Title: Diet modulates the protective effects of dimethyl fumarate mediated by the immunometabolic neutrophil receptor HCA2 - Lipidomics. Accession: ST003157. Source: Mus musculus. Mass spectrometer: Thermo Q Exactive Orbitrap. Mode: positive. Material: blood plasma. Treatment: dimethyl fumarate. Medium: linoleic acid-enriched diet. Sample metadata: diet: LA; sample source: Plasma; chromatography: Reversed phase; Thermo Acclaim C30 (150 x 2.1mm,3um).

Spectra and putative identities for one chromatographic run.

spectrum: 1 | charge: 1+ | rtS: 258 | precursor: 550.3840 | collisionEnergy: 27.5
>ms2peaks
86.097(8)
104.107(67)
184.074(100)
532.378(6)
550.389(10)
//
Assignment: Fragments are those of a lysophosphatidylcholine. Mass fits LPC 20:1, C28H56NO7P, as [M+H]+. Double-bond position and branching are not determined.

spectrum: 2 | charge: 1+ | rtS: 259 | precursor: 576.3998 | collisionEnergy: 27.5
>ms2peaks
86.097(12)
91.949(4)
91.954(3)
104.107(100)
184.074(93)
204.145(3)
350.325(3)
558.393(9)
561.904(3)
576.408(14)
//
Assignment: Fragments are those of a lysophosphatidylcholine. Mass fits LPC 22:2, C30H58NO7P, as [M+H]+.

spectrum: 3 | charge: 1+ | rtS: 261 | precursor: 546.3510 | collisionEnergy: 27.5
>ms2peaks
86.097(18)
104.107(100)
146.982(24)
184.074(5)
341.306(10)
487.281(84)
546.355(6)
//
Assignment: [M+Na]+ of LPC 18:0, C26H54NO7P; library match, given at the level the spectrum supports. (lysophosphatidylcholine)

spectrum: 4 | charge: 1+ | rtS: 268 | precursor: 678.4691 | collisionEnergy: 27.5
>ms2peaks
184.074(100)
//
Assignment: Ion formula C35H69NO9P+; adduct and structure open. Class: Glycerophospholipids.

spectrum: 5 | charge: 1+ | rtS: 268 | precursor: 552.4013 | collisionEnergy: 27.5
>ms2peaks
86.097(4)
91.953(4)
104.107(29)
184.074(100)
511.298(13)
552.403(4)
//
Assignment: Level 3: LPC 20:0 | C28H58NO7P | [M+H]+. Branching and the place of the chain on the backbone are not determined.

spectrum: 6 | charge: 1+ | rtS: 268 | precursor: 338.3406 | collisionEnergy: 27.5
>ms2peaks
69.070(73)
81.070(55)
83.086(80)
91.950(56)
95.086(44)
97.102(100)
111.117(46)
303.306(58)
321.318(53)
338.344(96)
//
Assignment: Ion formula C22H44NO+; adduct and structure open. Class: Fatty Acyls.

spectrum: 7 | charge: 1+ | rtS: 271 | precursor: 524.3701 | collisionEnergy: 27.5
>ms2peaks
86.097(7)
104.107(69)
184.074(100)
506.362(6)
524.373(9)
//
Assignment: Fragments are those of a lysophosphatidylcholine. Mass fits LPC 18:0, C26H54NO7P, as [M+H]+.

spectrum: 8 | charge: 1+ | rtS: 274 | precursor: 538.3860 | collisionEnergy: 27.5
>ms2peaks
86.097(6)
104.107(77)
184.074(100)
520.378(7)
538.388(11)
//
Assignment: LPC 19:0, C27H56NO7P, [M+H]+; lysophosphatidylcholine by its class-specific fragments. Branching and the place of the chain on the backbone are not determined.

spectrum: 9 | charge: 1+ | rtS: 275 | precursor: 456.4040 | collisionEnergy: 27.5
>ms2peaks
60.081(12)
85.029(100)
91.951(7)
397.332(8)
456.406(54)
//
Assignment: [M+H]+ of CAR 20:0, C27H53NO4 (rule-based lipid annotation). Branching and the place of the chain on the backbone are not determined.

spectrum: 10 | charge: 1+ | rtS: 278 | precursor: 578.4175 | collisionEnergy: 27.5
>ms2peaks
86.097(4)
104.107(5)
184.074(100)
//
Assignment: Level 3: LPC 22:1 | C30H60NO7P | [M+H]+.

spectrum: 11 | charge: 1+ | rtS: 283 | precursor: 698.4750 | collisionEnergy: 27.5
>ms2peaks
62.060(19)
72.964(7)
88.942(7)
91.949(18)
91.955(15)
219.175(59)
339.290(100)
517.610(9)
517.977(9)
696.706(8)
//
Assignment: No confident match or formula.

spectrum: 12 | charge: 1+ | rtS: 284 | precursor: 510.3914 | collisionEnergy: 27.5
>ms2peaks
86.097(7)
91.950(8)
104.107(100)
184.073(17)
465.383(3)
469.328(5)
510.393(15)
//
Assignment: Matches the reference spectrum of LPC O-18:0: C26H56NO6P, ion [M+H]+. (ether lysophosphatidylcholine)

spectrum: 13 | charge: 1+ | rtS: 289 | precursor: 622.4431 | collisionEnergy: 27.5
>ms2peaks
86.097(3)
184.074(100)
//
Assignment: Ion formula C32H65NO8P+; adduct and structure open. Class: Glycerophospholipids.

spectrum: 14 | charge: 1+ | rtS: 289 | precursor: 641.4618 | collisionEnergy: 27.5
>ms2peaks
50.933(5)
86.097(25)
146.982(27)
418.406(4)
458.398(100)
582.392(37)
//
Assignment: C33H67N2NaO6P+; most likely C33H67N2O6P as [M+Na]+. No structure assigned. Class: Sphingolipids.

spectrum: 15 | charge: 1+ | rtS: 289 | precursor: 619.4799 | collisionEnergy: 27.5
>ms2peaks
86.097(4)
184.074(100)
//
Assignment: [M+H]+ of SM 28:1;O2, C33H67N2O6P.

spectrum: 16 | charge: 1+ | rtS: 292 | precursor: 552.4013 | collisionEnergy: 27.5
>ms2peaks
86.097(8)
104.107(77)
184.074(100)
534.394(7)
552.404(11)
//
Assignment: [M+H]+ of LPC 20:0, C28H58NO7P (rule-based lipid annotation).

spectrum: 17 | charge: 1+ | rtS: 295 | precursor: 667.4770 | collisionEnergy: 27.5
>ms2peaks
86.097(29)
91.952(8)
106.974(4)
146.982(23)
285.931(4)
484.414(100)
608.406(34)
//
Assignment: [M+Na]+ of SM 30:2;O2, C35H69N2O6P.

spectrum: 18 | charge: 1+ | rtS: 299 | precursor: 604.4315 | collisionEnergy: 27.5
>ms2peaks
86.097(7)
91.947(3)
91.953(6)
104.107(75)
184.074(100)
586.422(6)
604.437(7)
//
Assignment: lysophosphatidylcholine; LPC 24:2; C32H62NO7P; [M+H]+.

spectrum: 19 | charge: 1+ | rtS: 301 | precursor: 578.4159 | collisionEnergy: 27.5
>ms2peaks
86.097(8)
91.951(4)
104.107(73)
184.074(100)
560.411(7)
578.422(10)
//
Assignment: lysophosphatidylcholine; LPC 22:1; C30H60NO7P; [M+H]+. The chain is known only by its carbons and double bonds.

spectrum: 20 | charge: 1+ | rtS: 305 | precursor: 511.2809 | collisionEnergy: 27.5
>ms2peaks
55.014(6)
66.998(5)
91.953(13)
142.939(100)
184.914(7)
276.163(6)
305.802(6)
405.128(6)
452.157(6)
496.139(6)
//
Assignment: Not annotated.

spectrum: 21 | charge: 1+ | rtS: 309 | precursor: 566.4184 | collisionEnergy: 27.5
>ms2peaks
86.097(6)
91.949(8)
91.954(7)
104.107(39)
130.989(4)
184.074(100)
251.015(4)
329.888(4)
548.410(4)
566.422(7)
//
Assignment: lysophosphatidylcholine; LPC 21:0; C29H60NO7P; [M+H]+.

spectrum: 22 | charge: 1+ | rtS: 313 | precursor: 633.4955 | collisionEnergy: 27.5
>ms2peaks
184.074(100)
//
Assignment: Lipid: SM 29:1;O2 (C34H69N2O6P, [M+H]+).

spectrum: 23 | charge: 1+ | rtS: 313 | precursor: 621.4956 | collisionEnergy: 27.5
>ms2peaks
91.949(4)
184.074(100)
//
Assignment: Level 3: SM 28:0;O2 | C33H69N2O6P | [M+H]+.

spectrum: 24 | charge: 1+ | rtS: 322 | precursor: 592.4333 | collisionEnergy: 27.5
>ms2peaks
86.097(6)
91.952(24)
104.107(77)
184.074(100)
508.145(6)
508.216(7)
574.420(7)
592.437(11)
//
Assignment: lysophosphatidylcholine; LPC 23:1; C31H62NO7P; [M+H]+.

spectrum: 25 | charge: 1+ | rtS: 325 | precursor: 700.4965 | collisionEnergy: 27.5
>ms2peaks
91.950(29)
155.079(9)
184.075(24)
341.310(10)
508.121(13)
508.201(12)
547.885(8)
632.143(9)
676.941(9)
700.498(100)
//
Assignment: Unassigned.

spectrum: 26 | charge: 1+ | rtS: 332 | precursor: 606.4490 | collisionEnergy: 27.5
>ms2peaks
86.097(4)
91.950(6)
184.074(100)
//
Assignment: Level 3: LPC 24:1 | C32H64NO7P | [M+H]+.

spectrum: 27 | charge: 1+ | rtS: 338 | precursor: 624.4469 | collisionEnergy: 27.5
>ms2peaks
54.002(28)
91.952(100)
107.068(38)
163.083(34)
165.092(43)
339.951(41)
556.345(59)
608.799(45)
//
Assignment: No confident match or formula.

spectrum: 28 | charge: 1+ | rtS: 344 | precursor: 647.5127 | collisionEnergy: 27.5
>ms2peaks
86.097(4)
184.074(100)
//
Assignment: sphingomyelin; SM 30:1;O2; C35H71N2O6P; [M+H]+.

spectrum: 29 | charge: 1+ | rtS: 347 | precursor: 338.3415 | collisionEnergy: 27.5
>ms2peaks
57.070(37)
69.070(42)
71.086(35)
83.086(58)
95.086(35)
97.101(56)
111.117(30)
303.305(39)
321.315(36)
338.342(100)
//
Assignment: FA 22:1 amide, C22H43NO, [M+H]+ (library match). The chain is known only by its carbons and double bonds. Class: fatty acid amide.

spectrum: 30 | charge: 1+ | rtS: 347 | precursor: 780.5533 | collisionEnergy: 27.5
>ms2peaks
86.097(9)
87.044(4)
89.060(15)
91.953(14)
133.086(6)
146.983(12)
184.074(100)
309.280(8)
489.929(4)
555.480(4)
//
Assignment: Ion formula C42H80NNaO8P+; adduct and structure open. Class: Glycerophospholipids. This ion alone may not settle the call.

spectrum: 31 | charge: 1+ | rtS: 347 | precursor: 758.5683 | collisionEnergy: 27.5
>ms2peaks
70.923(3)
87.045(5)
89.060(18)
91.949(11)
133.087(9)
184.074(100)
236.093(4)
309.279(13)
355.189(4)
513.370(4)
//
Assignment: [M+H]+ of PC 34:2, C42H80NO8P (rule-based lipid annotation).

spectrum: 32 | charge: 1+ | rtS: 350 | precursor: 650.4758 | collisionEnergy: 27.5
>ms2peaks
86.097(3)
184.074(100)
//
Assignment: Ion formula C34H69NO8P+; adduct and structure open. Class: Glycerophospholipids.

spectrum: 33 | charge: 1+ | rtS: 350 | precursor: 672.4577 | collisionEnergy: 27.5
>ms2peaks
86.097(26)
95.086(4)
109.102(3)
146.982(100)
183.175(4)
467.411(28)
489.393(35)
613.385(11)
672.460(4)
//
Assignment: [M+Na]+ of PC 26:0, C34H68NO8P.

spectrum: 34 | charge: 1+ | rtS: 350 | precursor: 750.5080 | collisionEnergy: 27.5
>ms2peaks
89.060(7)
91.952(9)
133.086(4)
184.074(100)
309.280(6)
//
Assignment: [M+H]+ of PC 34:6, C42H72NO8P (rule-based lipid annotation).

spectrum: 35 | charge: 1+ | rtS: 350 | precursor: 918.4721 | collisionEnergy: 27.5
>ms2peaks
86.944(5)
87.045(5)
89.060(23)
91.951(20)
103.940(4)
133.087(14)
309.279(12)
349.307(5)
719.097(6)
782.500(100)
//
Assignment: No confident match or formula.

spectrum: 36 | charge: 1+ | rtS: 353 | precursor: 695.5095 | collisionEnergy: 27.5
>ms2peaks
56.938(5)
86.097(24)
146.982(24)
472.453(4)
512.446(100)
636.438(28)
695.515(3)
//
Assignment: C37H73N2NaO6P+; most likely C37H73N2O6P as [M+Na]+. No structure assigned. Class: Sphingolipids.

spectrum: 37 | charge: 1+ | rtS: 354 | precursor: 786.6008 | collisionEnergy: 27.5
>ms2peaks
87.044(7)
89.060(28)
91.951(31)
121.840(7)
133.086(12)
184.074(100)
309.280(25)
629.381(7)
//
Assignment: Lipid: PC 36:2 (C44H84NO8P, [M+H]+).

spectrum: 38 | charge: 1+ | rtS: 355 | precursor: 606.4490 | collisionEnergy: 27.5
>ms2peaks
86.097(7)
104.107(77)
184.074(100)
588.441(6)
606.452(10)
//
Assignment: Fragments are those of a lysophosphatidylcholine. Mass fits LPC 24:1, C32H64NO7P, as [M+H]+.
